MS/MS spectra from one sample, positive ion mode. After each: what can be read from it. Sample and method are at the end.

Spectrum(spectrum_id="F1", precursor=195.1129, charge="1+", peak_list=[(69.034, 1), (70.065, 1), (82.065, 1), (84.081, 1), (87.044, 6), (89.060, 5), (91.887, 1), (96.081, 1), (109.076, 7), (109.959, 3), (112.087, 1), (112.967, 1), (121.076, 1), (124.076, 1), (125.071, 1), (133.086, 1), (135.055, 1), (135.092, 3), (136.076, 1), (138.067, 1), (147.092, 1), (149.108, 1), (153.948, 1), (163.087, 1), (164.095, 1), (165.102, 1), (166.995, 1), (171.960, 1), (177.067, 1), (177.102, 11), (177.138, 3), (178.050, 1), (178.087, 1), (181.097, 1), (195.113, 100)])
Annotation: The ion is C10H15N2O2+. It comes off at 41 s.
Peak assignments: m/z 69.034 C4H5O+ | m/z 70.065 C4H8N+ | m/z 82.065 C5H8N+ | m/z 84.081 C5H10N+ | m/z 87.044 C4H7O2+ | m/z 96.081 C6H10N+ (C4H5NO2 lost) | m/z 109.076 C6H9N2+ (C4H6O2 lost) | m/z 121.076 C7H9N2+ (C3H6O2 lost) | m/z 124.076 C7H10NO+ (C3H5NO lost) | m/z 125.071 C6H9N2O+ (C4H6O lost) | m/z 135.055 C7H7N2O+ (C3H8O lost) | m/z 135.092 C8H11N2+ (C2H4O2 lost) | m/z 136.076 C8H10NO+ (C2H5NO lost) | m/z 147.092 C9H11N2+ (CH4O2 lost) | m/z 149.108 C9H13N2+ (CH2O2 lost) | m/z 163.087 C9H11N2O+ (CH4O lost) | m/z 165.102 C9H13N2O+ (CH2O lost) | m/z 177.102 C10H13N2O+ (H2O lost) | m/z 178.087 C10H12NO2+ (NH3 lost) | m/z 181.097 C9H13N2O2+ (CH2 lost) | m/z 195.113 precursor

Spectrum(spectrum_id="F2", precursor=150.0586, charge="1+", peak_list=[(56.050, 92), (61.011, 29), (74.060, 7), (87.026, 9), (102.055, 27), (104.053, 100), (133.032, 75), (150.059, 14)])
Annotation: Level 2: Methionine | C5H11NO2S | [M+H]+ | CSCCC(N)C(=O)O Isomers are not excluded. It comes off at 40 s.
Peak assignments: m/z 56.050 C3H6N+ (C2H6O2S lost) | m/z 61.011 C2H5S+ (C3H7NO2 lost) | m/z 74.060 C3H8NO+ (C2H4OS lost) | m/z 87.026 C4H7S+ (CH5NO2 lost) | m/z 102.055 C4H8NO2+ (CH4S lost) | m/z 104.053 C4H10NS+ (CH2O2 lost) | m/z 133.032 C5H9O2S+ (NH3 lost) | m/z 150.059 precursor

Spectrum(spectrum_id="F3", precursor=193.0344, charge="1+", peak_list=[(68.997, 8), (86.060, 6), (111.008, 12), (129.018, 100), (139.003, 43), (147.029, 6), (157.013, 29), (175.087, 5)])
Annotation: Citric acid, C6H8O7, [M+H]+, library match (level 2). SMILES C(C(=O)O)C(O)(CC(=O)O)C(=O)O. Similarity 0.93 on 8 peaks. It comes off at 52 s.
Peak assignments: m/z 68.997 C3HO2+ | m/z 111.008 C5H3O3+ (CH6O4 lost) | m/z 129.018 C5H5O4+ (CH2O2 + H2O lost) | m/z 147.029 C5H7O5+ (CH2O2 lost) | m/z 157.013 C6H5O5+ (2 H2O lost)

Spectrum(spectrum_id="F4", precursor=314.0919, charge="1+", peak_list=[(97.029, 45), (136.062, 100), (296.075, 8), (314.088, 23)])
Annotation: [M+H]+ of C11H15N5O4S. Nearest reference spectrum 5'-Deoxy-5'-(methylsulfinyl)adenosine, CS(=O)CC1OC(n2cnc3c(N)ncnc32)C(O)C1O; the fit is partial, so an isomer is as likely. It comes off at 42 s.
Peak assignments: m/z 97.029 C5H5O2+ | m/z 136.062 C5H6N5+

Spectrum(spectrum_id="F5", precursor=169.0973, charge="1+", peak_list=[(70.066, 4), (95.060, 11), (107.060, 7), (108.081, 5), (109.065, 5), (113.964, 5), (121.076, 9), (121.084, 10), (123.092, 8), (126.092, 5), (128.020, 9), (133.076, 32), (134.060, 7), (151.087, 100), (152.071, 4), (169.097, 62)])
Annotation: Ion C8H13N2O2+, likely [M+H]+ of C8H12N2O2; structure open. It comes off at 64 s.
Ranked candidates for C8H12N2O2 [M+H]+: 2-[3-(2-hydroxyethyl)pyrazin-2-yl]ethanol, OCCc1nccnc1CCO: 0.44 | 2-[5-(2-hydroxyethyl)pyrazin-2-yl]ethanol, OCCc1cnc(CCO)cn1: 0.08 | something else: 0.48
Peak assignments: m/z 70.066 C4H8N+ (C4H5NO2 lost) | m/z 95.060 C5H7N2+ (C3H6O2 lost) | m/z 107.060 C6H7N2+ (C2H6O2 lost) | m/z 108.081 C7H10N+ (CH3NO2 lost) | m/z 109.065 C7H9O+ (CH4N2O lost) | m/z 121.076 C7H9N2+ (CH4O2 lost) | m/z 123.092 C7H11N2+ (CH2O2 lost) | m/z 126.092 C7H12NO+ (HNCO lost) | m/z 133.076 C8H9N2+ (2 H2O lost) | m/z 134.060 C8H8NO+ (H2O + NH3 lost) | m/z 151.087 C8H11N2O+ (H2O lost) | m/z 152.071 C8H10NO2+ (NH3 lost) | m/z 169.097 precursor

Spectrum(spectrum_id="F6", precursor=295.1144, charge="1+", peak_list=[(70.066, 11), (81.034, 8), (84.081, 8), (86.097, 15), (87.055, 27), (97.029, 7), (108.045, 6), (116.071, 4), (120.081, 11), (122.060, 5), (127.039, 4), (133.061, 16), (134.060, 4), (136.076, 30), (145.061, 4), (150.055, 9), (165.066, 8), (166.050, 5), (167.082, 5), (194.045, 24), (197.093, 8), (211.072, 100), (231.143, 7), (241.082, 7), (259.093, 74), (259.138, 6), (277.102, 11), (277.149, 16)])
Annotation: Ion C10H19N2O8+, likely [M+H]+ of C10H18N2O8; structure open. It comes off at 38 s.
Ranked candidates for C10H18N2O8 [M+H]+: Fructose-asparagine, NC(=O)CC(NCC(=O)C(O)C(O)C(O)CO)C(=O)O: 0.31 | NC(=O)CC(NCC1(O)OCC(O)C(O)C1O)C(=O)O: 0.04 | NC(=O)CC(NC(C=O)C(O)C(O)C(O)CO)C(=O)O (in silico): 0.04 | something else: 0.61
Peak assignments: m/z 70.066 C4H8N+ | m/z 81.034 C5H5O+ | m/z 84.081 C5H10N+ | m/z 86.097 C5H12N+ | m/z 87.055 C3H7N2O+ | m/z 97.029 C5H5O2+ | m/z 108.045 C6H6NO+ | m/z 116.071 C5H10NO2+ | m/z 120.081 C8H10N+ | m/z 122.060 C7H8NO+ | m/z 127.039 C6H7O3+ | m/z 133.061 C4H9N2O3+ | m/z 134.060 C8H8NO+ | m/z 136.076 C8H10NO+ | m/z 145.061 C5H9N2O3+ | m/z 150.055 C8H8NO2+ | m/z 165.066 C8H9N2O2+ | m/z 166.050 C8H8NO3+ | m/z 167.082 C8H11N2O2+ | m/z 194.045 C9H8NO4+ | m/z 197.093 C9H13N2O3+ (CH6O5 lost) | m/z 211.072 C9H11N2O4+ (CH8O4 lost) | m/z 241.082 C10H13N2O5+ (3 H2O lost) | m/z 259.093 C10H15N2O6+ (2 H2O lost)

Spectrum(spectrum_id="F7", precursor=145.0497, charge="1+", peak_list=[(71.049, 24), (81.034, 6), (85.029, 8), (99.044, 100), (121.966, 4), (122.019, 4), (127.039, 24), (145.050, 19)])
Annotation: The ion is C6H9O4+. It comes off at 58 s.
Peak assignments: m/z 71.049 C4H7O+ (C2H2O3 lost) | m/z 81.034 C5H5O+ (CH2O2 + H2O lost) | m/z 85.029 C4H5O2+ (C2H4O2 lost) | m/z 99.044 C5H7O2+ (CH2O2 lost) | m/z 127.039 C6H7O3+ (H2O lost) | m/z 145.050 precursor

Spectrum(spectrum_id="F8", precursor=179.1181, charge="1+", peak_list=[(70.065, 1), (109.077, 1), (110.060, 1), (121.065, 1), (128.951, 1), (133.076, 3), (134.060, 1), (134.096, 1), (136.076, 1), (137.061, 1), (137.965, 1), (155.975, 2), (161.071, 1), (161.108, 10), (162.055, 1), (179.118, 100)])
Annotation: The ion is C10H15N2O+. It comes off at 40 s.
Peak assignments: m/z 70.065 C4H8N+ | m/z 109.077 C6H9N2+ (C4H6O lost) | m/z 110.060 C6H8NO+ (C4H7N lost) | m/z 121.065 C8H9O+ (C2H6N2 lost) | m/z 133.076 C8H9N2+ (C2H6O lost) | m/z 134.060 C8H8NO+ (C2H7N lost) | m/z 134.096 C9H12N+ (CH3NO lost) | m/z 136.076 C8H10NO+ (C2H5N lost) | m/z 161.108 C10H13N2+ (H2O lost) | m/z 179.118 precursor

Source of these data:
MS platform: Q Exactive
Study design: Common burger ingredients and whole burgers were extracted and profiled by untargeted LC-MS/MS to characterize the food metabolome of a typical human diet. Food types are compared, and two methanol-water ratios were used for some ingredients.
Material: Fries
Extract: methanol-water 4:1
Method: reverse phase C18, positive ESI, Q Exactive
Study: Burger ingredients common human diet
